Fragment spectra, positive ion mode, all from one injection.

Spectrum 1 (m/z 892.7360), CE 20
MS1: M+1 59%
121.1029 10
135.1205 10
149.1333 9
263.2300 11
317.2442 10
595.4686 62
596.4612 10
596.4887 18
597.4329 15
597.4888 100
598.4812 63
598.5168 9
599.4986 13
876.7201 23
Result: Peaks explained: 598.4812 C38H64NO4+, 597.4888 C39H65O4+, 596.4887 C35H66NO6+. The ion is C57H98NO6+. Likely class: Glycerolipids. RT = 7.5 min

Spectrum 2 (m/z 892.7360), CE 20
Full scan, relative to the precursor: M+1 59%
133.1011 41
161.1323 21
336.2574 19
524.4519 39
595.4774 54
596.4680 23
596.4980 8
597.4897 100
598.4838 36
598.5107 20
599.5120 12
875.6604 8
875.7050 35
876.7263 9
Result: The ion is C57H98NO6+. Likely class: Glycerolipids. RT = 7.5 min

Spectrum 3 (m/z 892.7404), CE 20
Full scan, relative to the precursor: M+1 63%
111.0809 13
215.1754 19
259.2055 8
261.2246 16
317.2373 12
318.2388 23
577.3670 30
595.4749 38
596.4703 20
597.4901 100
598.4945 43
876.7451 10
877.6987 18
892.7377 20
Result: Level 3: TG 54:8 | C57H94O6 | [M+NH4]+. Sum composition; the individual chains are not resolved. RT = 7.5 min

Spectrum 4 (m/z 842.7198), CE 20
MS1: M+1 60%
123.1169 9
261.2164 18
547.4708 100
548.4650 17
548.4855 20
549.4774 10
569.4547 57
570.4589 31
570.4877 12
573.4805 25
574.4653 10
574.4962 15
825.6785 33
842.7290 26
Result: C53H96NO6+; most likely C53H92O6 as [M+NH4]+. No structure assigned. Likely class: Glycerolipids. RT = 7.6 min

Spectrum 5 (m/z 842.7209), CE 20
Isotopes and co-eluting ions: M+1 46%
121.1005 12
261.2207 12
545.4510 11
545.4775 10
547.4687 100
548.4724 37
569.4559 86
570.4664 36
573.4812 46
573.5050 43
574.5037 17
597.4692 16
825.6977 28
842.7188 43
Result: Fragment formulas: 825.6977 C53H93O6+, 569.4559 C37H61O4+. [M+NH4]+ of TG 50:5, C53H92O6 (rule-based lipid annotation). Only the total of carbons and double bonds is known. RT = 7.6 min

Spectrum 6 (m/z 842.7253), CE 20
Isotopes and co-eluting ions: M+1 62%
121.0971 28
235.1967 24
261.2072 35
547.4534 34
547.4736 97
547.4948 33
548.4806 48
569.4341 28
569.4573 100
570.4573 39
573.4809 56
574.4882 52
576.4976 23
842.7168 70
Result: Level 4: C53H96NO6+. RT = 7.6 min

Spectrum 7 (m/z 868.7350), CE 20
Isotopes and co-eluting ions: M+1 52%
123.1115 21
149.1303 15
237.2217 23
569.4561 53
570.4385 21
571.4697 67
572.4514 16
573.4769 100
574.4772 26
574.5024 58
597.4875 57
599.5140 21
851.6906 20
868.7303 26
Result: Fragments: 597.4875 C39H65O4+, 574.5024 C33H68NO6+, 571.4697 C37H63O4+. The ion is C55H98NO6+. Likely class: Glycerolipids. RT = 7.6 min

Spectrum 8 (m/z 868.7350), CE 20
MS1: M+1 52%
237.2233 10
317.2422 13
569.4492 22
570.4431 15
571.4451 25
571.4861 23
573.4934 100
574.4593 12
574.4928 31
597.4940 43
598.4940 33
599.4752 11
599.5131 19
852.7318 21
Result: The ion is C55H98NO6+. Likely class: Glycerolipids. RT = 7.6 min

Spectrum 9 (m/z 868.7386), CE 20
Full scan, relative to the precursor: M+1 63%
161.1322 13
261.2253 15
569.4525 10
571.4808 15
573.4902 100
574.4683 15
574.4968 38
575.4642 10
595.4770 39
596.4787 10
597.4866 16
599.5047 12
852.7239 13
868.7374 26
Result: Fragment formulas: 599.5047 C39H67O4+, 597.4866 C39H65O4+, 575.4642 C36H63O5+, 573.4902 C37H65O4+, 161.1322 C12H17+. triacylglycerol; TG 52:6; C55H94O6; [M+NH4]+. Only the total of carbons and double bonds is known. RT = 7.6 min

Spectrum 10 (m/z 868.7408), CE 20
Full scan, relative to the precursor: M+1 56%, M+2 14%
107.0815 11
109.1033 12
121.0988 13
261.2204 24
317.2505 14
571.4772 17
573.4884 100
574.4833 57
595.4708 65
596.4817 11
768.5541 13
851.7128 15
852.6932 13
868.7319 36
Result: The ion is C55H98NO6+. Likely class: Glycerolipids. RT = 7.6 min

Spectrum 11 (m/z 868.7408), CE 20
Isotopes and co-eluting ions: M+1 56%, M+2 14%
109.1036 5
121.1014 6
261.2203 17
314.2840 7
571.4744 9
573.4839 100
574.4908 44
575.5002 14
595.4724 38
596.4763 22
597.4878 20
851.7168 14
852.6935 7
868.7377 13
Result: Lipid: TG 52:6 (C55H94O6, [M+NH4]+). Only the total of carbons and double bonds is known. RT = 7.6 min

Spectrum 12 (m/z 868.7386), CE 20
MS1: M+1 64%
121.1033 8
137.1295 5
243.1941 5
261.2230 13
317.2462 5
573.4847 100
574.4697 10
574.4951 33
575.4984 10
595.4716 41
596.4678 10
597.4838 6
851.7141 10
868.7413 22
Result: Lipid: TG 52:6 (C55H94O6, [M+NH4]+). Sum composition; the individual chains are not resolved. RT = 7.6 min

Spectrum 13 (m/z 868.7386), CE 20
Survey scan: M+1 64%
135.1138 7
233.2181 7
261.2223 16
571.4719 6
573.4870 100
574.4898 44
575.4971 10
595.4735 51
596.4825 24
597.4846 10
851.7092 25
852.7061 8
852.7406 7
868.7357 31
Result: Fragment formulas: 595.4735 C39H63O4+, 573.4870 C37H65O4+. Lipid: TG 52:6 (C55H94O6, [M+NH4]+). Sum composition; the individual chains are not resolved. RT = 7.6 min

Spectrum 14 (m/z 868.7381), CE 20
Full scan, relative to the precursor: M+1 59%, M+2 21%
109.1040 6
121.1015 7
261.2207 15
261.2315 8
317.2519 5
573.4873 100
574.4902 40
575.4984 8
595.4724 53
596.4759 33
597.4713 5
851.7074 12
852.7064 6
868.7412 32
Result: triacylglycerol; TG 52:6; C55H94O6; [M+NH4]+. RT = 7.7 min

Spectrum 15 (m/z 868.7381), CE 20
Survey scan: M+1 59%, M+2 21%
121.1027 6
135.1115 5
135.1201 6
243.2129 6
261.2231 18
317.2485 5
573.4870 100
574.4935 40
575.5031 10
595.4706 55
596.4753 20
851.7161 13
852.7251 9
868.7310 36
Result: Fragment formulas: 851.7161 C55H95O6+, 595.4706 C39H63O4+, 575.5031 C37H67O4+, 573.4870 C37H65O4+, 317.2485 C21H33O2+. triacylglycerol; TG 52:6; C55H94O6; [M+NH4]+. Sum composition; the individual chains are not resolved. RT = 7.7 min

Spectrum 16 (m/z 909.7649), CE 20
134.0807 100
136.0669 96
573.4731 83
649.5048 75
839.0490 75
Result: The ion is C57H101N2O6+. This ion alone may not settle the call. RT = 7.7 min

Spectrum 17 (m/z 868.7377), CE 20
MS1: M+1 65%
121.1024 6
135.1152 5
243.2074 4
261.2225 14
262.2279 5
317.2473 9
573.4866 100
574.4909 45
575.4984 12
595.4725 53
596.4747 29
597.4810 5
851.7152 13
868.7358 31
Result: [M+NH4]+ of TG 52:6, C55H94O6 (rule-based lipid annotation). RT = 7.7 min

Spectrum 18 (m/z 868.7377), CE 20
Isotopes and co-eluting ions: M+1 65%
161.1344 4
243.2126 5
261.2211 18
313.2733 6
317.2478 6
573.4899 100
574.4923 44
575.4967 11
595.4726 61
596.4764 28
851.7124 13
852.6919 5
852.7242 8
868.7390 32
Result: [M+NH4]+ of TG 52:6, C55H94O6 (rule-based lipid annotation). Only the total of carbons and double bonds is known. RT = 7.7 min

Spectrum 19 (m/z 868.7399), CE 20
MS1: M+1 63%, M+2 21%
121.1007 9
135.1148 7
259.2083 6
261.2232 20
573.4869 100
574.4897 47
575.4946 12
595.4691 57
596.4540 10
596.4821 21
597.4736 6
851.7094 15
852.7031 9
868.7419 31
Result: Peaks explained: 595.4691 C39H63O4+, 573.4869 C37H65O4+. triacylglycerol; TG 52:6; C55H94O6; [M+NH4]+. RT = 7.7 min

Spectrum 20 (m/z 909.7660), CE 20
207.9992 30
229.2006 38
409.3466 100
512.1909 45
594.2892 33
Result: The ion is C57H101N2O6+. This ion alone may not settle the call. RT = 7.7 min

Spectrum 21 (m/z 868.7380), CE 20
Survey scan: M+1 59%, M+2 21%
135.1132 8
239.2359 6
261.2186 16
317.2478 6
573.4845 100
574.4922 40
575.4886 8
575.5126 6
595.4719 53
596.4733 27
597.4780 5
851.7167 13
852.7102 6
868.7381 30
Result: Peaks explained: 851.7167 C55H95O6+, 595.4719 C39H63O4+. Level 3: TG 52:6 | C55H94O6 | [M+NH4]+. Only the total of carbons and double bonds is known. RT = 7.7 min

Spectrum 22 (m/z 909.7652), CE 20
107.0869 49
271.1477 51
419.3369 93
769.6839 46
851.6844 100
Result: The ion is C57H101N2O6+. This ion alone may not settle the call. RT = 7.7 min

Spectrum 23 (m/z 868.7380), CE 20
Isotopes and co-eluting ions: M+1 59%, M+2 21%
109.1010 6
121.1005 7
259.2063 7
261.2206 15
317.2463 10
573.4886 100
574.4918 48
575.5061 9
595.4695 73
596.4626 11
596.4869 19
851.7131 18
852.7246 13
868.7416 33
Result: Fragment formulas: 851.7131 C55H95O6+, 596.4869 C35H66NO6+, 595.4695 C39H63O4+, 573.4886 C37H65O4+. Lipid: TG 52:6 (C55H94O6, [M+NH4]+). RT = 7.7 min

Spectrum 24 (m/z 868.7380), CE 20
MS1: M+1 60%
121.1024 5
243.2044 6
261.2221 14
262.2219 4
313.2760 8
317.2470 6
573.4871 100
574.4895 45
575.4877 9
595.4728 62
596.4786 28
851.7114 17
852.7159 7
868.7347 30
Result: Level 3: TG 52:6 | C55H94O6 | [M+NH4]+. RT = 7.7 min

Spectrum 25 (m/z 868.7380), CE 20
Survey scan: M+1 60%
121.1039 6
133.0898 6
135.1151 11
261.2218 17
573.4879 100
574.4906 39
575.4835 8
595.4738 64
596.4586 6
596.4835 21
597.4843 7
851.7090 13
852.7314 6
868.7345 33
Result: Lipid: TG 52:6 (C55H94O6, [M+NH4]+). Only the total of carbons and double bonds is known. RT = 7.7 min

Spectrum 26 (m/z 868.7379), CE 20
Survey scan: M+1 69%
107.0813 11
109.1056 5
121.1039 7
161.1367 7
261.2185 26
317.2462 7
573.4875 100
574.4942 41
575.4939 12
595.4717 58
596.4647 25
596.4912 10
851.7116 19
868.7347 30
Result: The ion is C55H98NO6+. Likely class: Glycerolipids. RT = 7.7 min

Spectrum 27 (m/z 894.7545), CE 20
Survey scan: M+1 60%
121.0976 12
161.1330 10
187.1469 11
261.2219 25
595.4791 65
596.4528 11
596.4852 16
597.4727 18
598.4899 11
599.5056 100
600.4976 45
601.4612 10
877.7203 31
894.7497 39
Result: The ion is C57H100NO6+. Likely class: Glycerolipids. RT = 7.8 min

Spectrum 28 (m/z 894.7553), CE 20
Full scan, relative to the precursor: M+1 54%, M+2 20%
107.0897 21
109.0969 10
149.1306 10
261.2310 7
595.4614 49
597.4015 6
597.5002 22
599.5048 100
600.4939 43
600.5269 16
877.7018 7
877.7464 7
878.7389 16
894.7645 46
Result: The ion is C57H100NO6+. Likely class: Glycerolipids. RT = 7.8 min

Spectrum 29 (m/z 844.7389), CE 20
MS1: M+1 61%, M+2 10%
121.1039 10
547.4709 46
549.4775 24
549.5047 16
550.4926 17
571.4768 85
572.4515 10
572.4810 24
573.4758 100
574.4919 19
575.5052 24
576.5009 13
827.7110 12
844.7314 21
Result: The ion is C53H98NO6+. Likely class: Glycerolipids. RT = 7.8 min

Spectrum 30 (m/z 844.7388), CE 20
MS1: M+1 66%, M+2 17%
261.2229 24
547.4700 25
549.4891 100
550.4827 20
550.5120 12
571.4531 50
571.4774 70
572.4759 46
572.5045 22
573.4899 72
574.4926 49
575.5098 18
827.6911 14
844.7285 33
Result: The ion is C53H98NO6+. Likely class: Glycerolipids. RT = 7.8 min

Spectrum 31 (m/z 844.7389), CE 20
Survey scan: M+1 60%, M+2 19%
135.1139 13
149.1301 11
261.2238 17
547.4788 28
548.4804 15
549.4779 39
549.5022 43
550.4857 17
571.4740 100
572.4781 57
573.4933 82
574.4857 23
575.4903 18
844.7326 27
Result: The ion is C53H98NO6+. Likely class: Glycerolipids. RT = 7.9 min

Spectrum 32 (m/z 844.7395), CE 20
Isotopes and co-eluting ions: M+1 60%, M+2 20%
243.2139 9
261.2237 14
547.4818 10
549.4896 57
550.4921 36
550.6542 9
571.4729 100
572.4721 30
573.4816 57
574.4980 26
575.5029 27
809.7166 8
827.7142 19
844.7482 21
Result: Level 3: TG 50:4 | C53H94O6 | [M+NH4]+. Sum composition; the individual chains are not resolved. RT = 7.9 min

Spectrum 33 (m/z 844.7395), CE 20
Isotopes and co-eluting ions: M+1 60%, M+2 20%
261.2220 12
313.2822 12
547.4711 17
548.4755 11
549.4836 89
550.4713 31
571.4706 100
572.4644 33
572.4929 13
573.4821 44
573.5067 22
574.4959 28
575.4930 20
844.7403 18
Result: The ion is C53H98NO6+. Likely class: Glycerolipids. RT = 7.9 min

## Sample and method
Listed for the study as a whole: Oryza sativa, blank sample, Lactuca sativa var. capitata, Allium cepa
Instrument: Waters Xevo G2 Q-Tof
This injection: tissue: fruit storage parenchyma(fruit flesh); organism: Musa x paradisiaca
Data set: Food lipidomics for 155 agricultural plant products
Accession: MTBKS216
